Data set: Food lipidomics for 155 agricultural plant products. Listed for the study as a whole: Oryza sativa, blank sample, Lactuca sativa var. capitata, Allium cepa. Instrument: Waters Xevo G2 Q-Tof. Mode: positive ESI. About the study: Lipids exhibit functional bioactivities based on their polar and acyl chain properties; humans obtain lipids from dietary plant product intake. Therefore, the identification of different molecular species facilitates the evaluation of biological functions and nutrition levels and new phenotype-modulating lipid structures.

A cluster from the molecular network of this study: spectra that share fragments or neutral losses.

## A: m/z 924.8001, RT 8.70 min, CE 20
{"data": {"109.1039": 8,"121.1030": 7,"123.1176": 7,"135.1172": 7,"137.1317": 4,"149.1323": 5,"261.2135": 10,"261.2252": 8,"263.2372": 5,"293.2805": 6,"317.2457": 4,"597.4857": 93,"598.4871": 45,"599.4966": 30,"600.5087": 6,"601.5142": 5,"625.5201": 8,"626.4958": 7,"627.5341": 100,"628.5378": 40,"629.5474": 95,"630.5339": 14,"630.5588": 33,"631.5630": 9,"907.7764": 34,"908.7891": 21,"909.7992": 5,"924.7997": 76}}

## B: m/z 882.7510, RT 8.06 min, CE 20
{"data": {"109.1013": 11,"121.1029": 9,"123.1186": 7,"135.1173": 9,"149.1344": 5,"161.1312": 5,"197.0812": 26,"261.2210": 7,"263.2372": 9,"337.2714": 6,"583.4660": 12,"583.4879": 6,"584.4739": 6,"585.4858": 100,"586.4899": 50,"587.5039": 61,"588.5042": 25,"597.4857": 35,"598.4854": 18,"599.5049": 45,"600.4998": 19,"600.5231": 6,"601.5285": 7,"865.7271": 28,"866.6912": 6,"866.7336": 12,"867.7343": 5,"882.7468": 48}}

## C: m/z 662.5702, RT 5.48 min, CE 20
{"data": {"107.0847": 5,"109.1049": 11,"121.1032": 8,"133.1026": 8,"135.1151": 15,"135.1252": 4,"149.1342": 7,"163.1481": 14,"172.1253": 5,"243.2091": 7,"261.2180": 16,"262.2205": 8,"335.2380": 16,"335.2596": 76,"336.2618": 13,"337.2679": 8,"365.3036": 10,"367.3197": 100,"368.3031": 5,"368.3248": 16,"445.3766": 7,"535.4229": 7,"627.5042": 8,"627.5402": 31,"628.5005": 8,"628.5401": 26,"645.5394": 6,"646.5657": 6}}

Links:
A - B: 42.0491 (+C3H6)
A - C: 262.2299 (+C18H30O)

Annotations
A: Assigned ions: 907.7764 C59H103O6+, 629.5474 C41H73O4+, 627.5341 C41H71O4+, 625.5201 C41H69O4+, 597.4857 C39H65O4+, 135.1172 C10H15+. Lipid: TG 56:6 (C59H102O6, [M+NH4]+).
B: Fragment formulas: 587.5039 C38H67O4+, 585.4858 C38H65O4+. Level 3: TG 53:6 | C56H96O6 | [M+NH4]+.
C: Fragments are those of a diacylglycerol. Mass fits DG 18:3_20:1, C41H72O5, as [M+NH4]+.
